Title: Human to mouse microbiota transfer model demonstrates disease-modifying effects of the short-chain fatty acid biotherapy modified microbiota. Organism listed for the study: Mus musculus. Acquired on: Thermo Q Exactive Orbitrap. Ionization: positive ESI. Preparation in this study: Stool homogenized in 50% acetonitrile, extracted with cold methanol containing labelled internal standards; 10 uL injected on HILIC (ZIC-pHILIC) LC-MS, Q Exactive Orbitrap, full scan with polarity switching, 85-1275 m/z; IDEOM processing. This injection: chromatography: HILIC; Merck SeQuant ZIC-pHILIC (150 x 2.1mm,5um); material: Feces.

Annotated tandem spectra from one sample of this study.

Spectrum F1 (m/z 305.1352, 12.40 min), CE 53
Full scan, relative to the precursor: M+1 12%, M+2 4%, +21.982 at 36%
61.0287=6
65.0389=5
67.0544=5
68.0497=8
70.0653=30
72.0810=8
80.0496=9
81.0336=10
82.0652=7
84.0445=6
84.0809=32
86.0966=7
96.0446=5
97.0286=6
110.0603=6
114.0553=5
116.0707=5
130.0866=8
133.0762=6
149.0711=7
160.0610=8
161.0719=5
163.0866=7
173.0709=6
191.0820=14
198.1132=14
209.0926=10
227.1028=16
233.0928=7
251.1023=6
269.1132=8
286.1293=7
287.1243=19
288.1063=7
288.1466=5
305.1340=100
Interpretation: Best ion formula, uncertain: C12H21N2O7+. Confidence 0.82.
Possible structures for C12H20N2O7 [M+H]+ (probability): OCC(O)C(O)Cc1cncc(C(O)C(O)C(O)CO)n1, p=15%; Deoxyfructosazine, OCC(O)C(O)Cc1cnc(C(O)C(O)C(O)CO)cn1, p=6%; dysiherbaine, CNC1C(O)COC2CC(CC(N)C(=O)O)(C(=O)O)OC21, p=4%; not listed, p=75%
Peak assignments: 305.1340 C12H21N2O7+ precursor; 287.1243 C12H19N2O6+ (H2O lost); 269.1132 C12H17N2O5+ (2 H2O lost); 251.1023 C12H15N2O4+ (3 H2O lost); 233.0928 C12H13N2O3+ (H8O4 lost); 227.1028 C10H15N2O4+ (C2H6O3 lost); 209.0926 C10H13N2O3+ (C2H8O4 lost); 198.1132 C10H16NO3+; 191.0820 C10H11N2O2+; 173.0709 C10H9N2O+; 163.0866 C9H11N2O+; 161.0719 C9H9N2O+; 160.0610 C6H10NO4+; 149.0711 C8H9N2O+; 133.0762 C8H9N2+; 130.0866 C6H12NO2+; 116.0707 C5H10NO2+; 114.0553 C5H8NO2+; 110.0603 C6H8NO+; 97.0286 C5H5O2+; 96.0446 C5H6NO+; 86.0966 C5H12N+; 84.0809 C5H10N+; 84.0445 C4H6NO+; 82.0652 C5H8N+; 81.0336 C5H5O+; 80.0496 C5H6N+; 72.0810 C4H10N+; 70.0653 C4H8N+; 68.0497 C4H6N+; 67.0544 C5H7+; 65.0389 C5H5+; 61.0287 C2H5O2+

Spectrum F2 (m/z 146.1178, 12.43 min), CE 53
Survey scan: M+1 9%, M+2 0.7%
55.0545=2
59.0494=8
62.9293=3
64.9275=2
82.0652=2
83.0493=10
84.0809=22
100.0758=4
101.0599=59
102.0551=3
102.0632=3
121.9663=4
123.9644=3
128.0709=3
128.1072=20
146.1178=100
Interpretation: The ion is C7H16NO2+. Confidence 1.00.
Peak assignments: 146.1178 C7H16NO2+ precursor; 128.1072 C7H14NO+ (H2O lost); 102.0551 C4H8NO2+ (C3H8 lost); 101.0599 C5H9O2+ (C2H7N lost); 100.0758 C5H10NO+ (C2H6O lost); 84.0809 C5H10N+ (C2H6O2 lost); 83.0493 C5H7O+ (C2H9NO lost); 59.0494 C3H7O+ (C4H9NO lost)

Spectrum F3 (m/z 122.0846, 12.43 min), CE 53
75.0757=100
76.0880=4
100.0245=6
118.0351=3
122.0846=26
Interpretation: No annotation.

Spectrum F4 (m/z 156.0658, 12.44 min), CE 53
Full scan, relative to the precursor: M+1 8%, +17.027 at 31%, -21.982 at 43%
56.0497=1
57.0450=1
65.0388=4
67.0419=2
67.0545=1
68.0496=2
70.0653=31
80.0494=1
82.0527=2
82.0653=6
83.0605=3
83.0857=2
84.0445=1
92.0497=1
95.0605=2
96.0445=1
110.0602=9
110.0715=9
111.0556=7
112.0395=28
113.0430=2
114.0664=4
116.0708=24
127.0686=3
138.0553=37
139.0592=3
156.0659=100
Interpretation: The ion is C7H10NO3+. Confidence 0.99.
Peak assignments: 156.0659 C7H10NO3+ precursor; 138.0553 C7H8NO2+ (H2O lost); 112.0395 C5H6NO2+ (C2H4O lost); 110.0602 C6H8NO+ (CH2O2 lost); 82.0653 C5H8N+ (C2H2O3 lost); 70.0653 C4H8N+ (C3H2O3 lost); 68.0496 C4H6N+ (C3H4O3 lost); 65.0388 C5H5+ (C2H5NO3 lost)

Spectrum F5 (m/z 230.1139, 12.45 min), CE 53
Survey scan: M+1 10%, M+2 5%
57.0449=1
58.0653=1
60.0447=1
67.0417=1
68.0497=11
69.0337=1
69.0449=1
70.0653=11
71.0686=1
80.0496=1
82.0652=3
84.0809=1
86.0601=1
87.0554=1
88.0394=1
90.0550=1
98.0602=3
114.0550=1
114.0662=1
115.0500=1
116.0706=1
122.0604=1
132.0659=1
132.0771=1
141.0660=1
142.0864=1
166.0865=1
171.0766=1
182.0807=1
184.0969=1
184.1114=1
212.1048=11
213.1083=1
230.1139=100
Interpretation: The ion is C9H16N3O4+. Confidence 0.99.
Peak assignments: 230.1139 C9H16N3O4+ precursor; 171.0766 C7H11N2O3+ (C2H5NO lost); 142.0864 C7H12NO2+ (C2H4N2O2 lost); 141.0660 C6H9N2O2+ (C3H7NO2 lost); 132.0771 C4H10N3O2+ (C5H6O2 lost); 132.0659 C5H10NO3+ (C4H6N2O lost); 122.0604 C7H8NO+; 116.0706 C5H10NO2+; 115.0500 C4H7N2O2+; 114.0662 C4H8N3O+; 114.0550 C5H8NO2+; 98.0602 C5H8NO+; 90.0550 C3H8NO2+; 88.0394 C3H6NO2+; 87.0554 C3H7N2O+; 86.0601 C4H8NO+; 84.0809 C5H10N+; 82.0652 C5H8N+; 80.0496 C5H6N+; 70.0653 C4H8N+; 69.0449 C3H5N2+; 69.0337 C4H5O+; 68.0497 C4H6N+; 60.0447 C2H6NO+; 58.0653 C3H8N+; 57.0449 C2H5N2+

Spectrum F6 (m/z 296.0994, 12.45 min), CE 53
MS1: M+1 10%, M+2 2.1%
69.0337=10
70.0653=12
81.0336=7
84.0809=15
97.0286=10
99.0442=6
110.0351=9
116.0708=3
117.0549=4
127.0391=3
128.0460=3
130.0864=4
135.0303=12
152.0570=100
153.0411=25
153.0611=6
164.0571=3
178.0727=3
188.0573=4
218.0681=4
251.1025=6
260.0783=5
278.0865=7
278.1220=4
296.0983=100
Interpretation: The ion is C11H14N5O5+. Confidence 1.00.
Peak assignments: 296.0983 C11H14N5O5+ precursor; 260.0783 C11H10N5O3+ (2 H2O lost); 218.0681 C9H8N5O2+ (C2H6O3 lost); 153.0411 C5H5N4O2+; 152.0570 C5H6N5O+; 135.0303 C5H3N4O+; 110.0351 C4H4N3O+; 99.0442 C5H7O2+; 97.0286 C5H5O2+; 84.0809 C5H10N+; 81.0336 C5H5O+; 70.0653 C4H8N+; 69.0337 C4H5O+

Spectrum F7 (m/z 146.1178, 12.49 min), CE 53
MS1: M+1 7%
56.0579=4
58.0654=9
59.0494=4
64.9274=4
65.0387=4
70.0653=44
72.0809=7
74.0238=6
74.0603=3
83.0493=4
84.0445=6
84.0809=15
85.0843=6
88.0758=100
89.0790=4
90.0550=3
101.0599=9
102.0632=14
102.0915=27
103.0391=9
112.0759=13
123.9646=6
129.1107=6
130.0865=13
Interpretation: The ion is C7H16NO2+. Confidence 0.96.
Peak assignments: 130.0865 C6H12NO2+ (CH4 lost); 112.0759 C6H10NO+ (CH6O lost); 102.0915 C5H12NO+ (C2H4O lost); 101.0599 C5H9O2+ (C2H7N lost); 88.0758 C4H10NO+ (C3H6O lost); 84.0809 C5H10N+ (C2H6O2 lost); 84.0445 C4H6NO+ (C3H10O lost); 83.0493 C5H7O+ (C2H9NO lost); 74.0238 C2H4NO2+ (C5H12 lost); 72.0809 C4H10N+ (C3H6O2 lost); 70.0653 C4H8N+ (C3H8O2 lost); 59.0494 C3H7O+ (C4H9NO lost); 58.0654 C3H8N+ (C4H8O2 lost)

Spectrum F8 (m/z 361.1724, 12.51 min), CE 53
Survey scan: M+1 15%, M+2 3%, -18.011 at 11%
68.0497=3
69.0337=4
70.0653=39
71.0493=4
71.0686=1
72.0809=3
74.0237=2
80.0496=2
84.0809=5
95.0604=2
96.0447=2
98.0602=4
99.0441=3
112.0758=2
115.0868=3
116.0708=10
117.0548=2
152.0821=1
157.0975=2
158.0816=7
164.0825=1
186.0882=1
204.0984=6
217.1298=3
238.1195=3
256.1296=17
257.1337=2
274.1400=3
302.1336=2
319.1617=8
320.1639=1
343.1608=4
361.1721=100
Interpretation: C14H25N4O7+; most likely C14H24N4O7 as [M+H]+. No structure assigned. Confidence 0.84.
Possible structures for C14H24N4O7 [M+H]+ (probability): CC(=O)NC(CCCN=C1NC(=O)C(CC(O)C(O)CO)N1)C(=O)O (in silico), p=20%; not listed, p=80%
Peak assignments: 361.1721 C14H25N4O7+ precursor; 343.1608 C14H23N4O6+ (H2O lost); 319.1617 C12H23N4O6+ (C2H2O lost); 274.1400 C11H20N3O5+ (C3H5NO2 lost); 256.1296 C11H18N3O4+; 238.1195 C11H16N3O3+; 217.1298 C8H17N4O3+; 204.0984 C7H14N3O4+; 158.0816 C7H12NO3+; 157.0975 C7H13N2O2+; 117.0548 C5H9O3+; 116.0708 C5H10NO2+; 115.0868 C5H11N2O+; 112.0758 C6H10NO+; 99.0441 C5H7O2+; 98.0602 C5H8NO+; 95.0604 C5H7N2+; 84.0809 C5H10N+; 80.0496 C5H6N+; 74.0237 C2H4NO2+; 72.0809 C4H10N+; 71.0493 C4H7O+; 70.0653 C4H8N+; 69.0337 C4H5O+; 68.0497 C4H6N+

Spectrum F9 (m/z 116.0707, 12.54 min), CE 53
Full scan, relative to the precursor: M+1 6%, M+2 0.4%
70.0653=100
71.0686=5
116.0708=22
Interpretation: The ion is C5H10NO2+. Class: Carboxylic acids and derivatives. May be an in-source fragment. Confidence 1.00.
Peak assignments: 116.0708 C5H10NO2+ precursor; 70.0653 C4H8N+ (CH2O2 lost)

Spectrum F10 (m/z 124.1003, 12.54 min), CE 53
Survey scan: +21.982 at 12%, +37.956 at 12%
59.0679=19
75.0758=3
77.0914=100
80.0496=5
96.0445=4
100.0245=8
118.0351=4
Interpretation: No confident match or formula.

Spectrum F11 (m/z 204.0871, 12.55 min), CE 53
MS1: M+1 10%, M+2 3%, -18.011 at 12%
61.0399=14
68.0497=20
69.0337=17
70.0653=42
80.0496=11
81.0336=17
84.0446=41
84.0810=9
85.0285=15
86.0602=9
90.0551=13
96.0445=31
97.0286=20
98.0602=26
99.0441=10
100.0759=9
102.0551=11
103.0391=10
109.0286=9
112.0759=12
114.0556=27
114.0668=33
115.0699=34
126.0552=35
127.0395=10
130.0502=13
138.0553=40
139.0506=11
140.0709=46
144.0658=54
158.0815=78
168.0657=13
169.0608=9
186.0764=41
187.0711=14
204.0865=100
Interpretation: The ion is C8H14NO5+. Confidence 1.00.
Peak assignments: 204.0865 C8H14NO5+ precursor; 186.0764 C8H12NO4+ (H2O lost); 168.0657 C8H10NO3+ (2 H2O lost); 158.0815 C7H12NO3+ (CH2O2 lost); 144.0658 C6H10NO3+ (C2H4O2 lost); 140.0709 C7H10NO2+ (CH2O2 + H2O lost); 138.0553 C7H8NO2+ (CH6O3 lost); 130.0502 C5H8NO3+ (C3H6O2 lost); 127.0395 C6H7O3+ (C2H7NO2 lost); 126.0552 C6H8NO2+ (C2H6O3 lost); 114.0556 C5H8NO2+ (C3H6O3 lost); 112.0759 C6H10NO+ (C2H4O4 lost); 109.0286 C6H5O2+ (C2H9NO3 lost); 103.0391 C4H7O3+; 102.0551 C4H8NO2+; 100.0759 C5H10NO+; 99.0441 C5H7O2+; 98.0602 C5H8NO+; 97.0286 C5H5O2+; 96.0445 C5H6NO+; 90.0551 C3H8NO2+; 86.0602 C4H8NO+; 85.0285 C4H5O2+; 84.0810 C5H10N+; 84.0446 C4H6NO+; 81.0336 C5H5O+; 80.0496 C5H6N+; 70.0653 C4H8N+; 69.0337 C4H5O+; 68.0497 C4H6N+

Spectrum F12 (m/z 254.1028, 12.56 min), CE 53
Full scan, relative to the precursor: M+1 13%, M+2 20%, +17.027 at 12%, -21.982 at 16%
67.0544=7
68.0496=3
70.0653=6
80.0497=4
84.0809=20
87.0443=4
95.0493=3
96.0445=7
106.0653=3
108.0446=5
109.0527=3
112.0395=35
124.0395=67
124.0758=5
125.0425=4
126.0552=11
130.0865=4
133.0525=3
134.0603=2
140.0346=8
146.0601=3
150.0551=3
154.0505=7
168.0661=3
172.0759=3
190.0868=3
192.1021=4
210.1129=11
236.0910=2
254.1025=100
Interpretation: The ion is C12H16NO5+. Confidence 0.99.
Peak assignments: 254.1025 C12H16NO5+ precursor; 210.1129 C11H16NO3+ (CO2 lost); 192.1021 C11H14NO2+ (CH2O3 lost); 190.0868 C11H12NO2+ (CH2O2 + H2O lost); 172.0759 C11H10NO+ (CH6O4 lost); 168.0661 C8H10NO3+ (C4H6O2 lost); 154.0505 C7H8NO3+; 146.0601 C9H8NO+; 140.0346 C6H6NO3+; 130.0865 C6H12NO2+; 126.0552 C6H8NO2+; 124.0758 C7H10NO+; 124.0395 C6H6NO2+; 112.0395 C5H6NO2+; 108.0446 C6H6NO+; 106.0653 C7H8N+; 96.0445 C5H6NO+; 87.0443 C4H7O2+; 84.0809 C5H10N+; 80.0497 C5H6N+; 70.0653 C4H8N+; 68.0496 C4H6N+; 67.0544 C5H7+

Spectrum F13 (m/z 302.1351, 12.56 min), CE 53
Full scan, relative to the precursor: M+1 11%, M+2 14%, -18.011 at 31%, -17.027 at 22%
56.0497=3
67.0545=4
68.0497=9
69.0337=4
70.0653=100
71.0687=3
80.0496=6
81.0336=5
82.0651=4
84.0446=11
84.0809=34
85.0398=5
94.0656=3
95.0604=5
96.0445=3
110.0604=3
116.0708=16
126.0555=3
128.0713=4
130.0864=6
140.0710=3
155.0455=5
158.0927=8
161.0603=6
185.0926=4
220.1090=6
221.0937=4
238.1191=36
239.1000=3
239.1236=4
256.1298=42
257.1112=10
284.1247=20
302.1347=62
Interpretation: Level 4: C12H19N3O6 | [M+H]+.
Peak assignments: 302.1347 C12H20N3O6+ precursor; 284.1247 C12H18N3O5+ (H2O lost); 256.1298 C11H18N3O4+ (CH2O2 lost); 238.1191 C11H16N3O3+ (CH2O2 + H2O lost); 220.1090 C11H14N3O2+ (CH6O4 lost); 161.0603 C10H9O2+; 158.0927 C6H12N3O2+; 155.0455 C6H7N2O3+; 130.0864 C6H12NO2+; 128.0713 C6H10NO2+; 116.0708 C5H10NO2+; 95.0604 C5H7N2+; 85.0398 C3H5N2O+; 84.0809 C5H10N+; 84.0446 C4H6NO+; 82.0651 C5H8N+; 81.0336 C5H5O+; 80.0496 C5H6N+; 70.0653 C4H8N+; 68.0497 C4H6N+

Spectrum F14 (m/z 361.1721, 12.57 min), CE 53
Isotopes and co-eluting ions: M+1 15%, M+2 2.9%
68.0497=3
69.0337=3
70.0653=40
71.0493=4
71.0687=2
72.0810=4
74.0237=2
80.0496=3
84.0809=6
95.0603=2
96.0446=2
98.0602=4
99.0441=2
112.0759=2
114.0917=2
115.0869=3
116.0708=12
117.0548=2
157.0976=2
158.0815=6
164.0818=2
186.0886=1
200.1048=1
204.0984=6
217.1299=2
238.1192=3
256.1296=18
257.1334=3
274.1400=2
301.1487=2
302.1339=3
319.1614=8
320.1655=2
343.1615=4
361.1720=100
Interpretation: C14H25N4O7+; most likely C14H24N4O7 as [M+H]+. No structure assigned. Confidence 0.84.
Possible structures for C14H24N4O7 [M+H]+ (probability): CC(=O)NC(CCCN=C1NC(=O)C(CC(O)C(O)CO)N1)C(=O)O (in silico), p=20%; not listed, p=80%
Peak assignments: 361.1720 C14H25N4O7+ precursor; 343.1615 C14H23N4O6+ (H2O lost); 319.1614 C12H23N4O6+ (C2H2O lost); 274.1400 C11H20N3O5+ (C3H5NO2 lost); 256.1296 C11H18N3O4+; 238.1192 C11H16N3O3+; 217.1299 C8H17N4O3+; 204.0984 C7H14N3O4+; 164.0818 C8H10N3O+; 158.0815 C7H12NO3+; 157.0976 C7H13N2O2+; 117.0548 C5H9O3+; 116.0708 C5H10NO2+; 115.0869 C5H11N2O+; 114.0917 C6H12NO+; 112.0759 C6H10NO+; 99.0441 C5H7O2+; 98.0602 C5H8NO+; 95.0603 C5H7N2+; 84.0809 C5H10N+; 80.0496 C5H6N+; 72.0810 C4H10N+; 71.0493 C4H7O+; 70.0653 C4H8N+; 69.0337 C4H5O+; 68.0497 C4H6N+

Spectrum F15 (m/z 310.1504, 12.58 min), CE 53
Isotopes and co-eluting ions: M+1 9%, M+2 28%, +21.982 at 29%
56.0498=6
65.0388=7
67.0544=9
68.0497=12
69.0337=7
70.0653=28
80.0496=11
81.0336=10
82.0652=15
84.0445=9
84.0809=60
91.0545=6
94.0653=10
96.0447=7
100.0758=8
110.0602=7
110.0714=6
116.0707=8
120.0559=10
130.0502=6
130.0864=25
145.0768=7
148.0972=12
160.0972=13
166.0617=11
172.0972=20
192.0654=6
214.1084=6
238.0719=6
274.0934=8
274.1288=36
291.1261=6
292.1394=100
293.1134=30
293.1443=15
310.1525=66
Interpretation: Unassigned.

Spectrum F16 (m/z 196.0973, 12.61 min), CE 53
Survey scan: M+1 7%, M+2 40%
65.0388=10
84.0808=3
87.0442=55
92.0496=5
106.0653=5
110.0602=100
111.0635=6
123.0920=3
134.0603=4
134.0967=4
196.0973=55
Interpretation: The ion is C10H14NO3+. Confidence 1.00.
Peak assignments: 196.0973 C10H14NO3+ precursor; 134.0967 C9H12N+ (CH2O3 lost); 134.0603 C8H8NO+ (C2H6O2 lost); 110.0602 C6H8NO+ (C4H6O2 lost); 106.0653 C7H8N+ (C3H6O3 lost); 92.0496 C6H6N+; 87.0442 C4H7O2+; 65.0388 C5H5+

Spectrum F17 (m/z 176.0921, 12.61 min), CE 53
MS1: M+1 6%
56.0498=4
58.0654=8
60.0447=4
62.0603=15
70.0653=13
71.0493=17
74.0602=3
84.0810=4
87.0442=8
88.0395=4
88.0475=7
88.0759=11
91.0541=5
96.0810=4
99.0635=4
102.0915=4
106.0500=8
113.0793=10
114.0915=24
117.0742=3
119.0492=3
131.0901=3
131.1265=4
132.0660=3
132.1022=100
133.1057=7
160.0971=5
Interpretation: C7H14NO4+; most likely C7H13NO4 as [M+H]+. No structure assigned. Confidence 0.84.
Peak assignments: 132.1022 C6H14NO2+ (CO2 lost); 114.0915 C6H12NO+ (CH2O3 lost); 106.0500 C3H8NO3+ (C4H6O lost); 88.0759 C4H10NO+ (C3H4O3 lost); 87.0442 C4H7O2+ (C3H7NO2 lost); 71.0493 C4H7O+; 70.0653 C4H8N+; 62.0603 C2H8NO+; 58.0654 C3H8N+

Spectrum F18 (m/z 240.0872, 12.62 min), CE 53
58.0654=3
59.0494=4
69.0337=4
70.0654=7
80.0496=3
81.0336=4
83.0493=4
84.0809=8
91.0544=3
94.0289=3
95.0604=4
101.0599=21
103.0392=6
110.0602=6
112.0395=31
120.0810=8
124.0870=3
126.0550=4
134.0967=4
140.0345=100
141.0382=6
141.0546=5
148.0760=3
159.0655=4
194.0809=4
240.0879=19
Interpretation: C11H14NO5+; most likely C11H13NO5 as [M+H]+. No structure assigned. Confidence 0.91.
Peak assignments: 240.0879 C11H14NO5+ precursor; 194.0809 C10H12NO3+ (CH2O2 lost); 141.0546 C7H9O3+ (C4H5NO2 lost); 140.0345 C6H6NO3+; 120.0810 C8H10N+; 112.0395 C5H6NO2+; 110.0602 C6H8NO+; 103.0392 C4H7O3+; 101.0599 C5H9O2+; 84.0809 C5H10N+; 81.0336 C5H5O+; 70.0654 C4H8N+; 69.0337 C4H5O+; 59.0494 C3H7O+
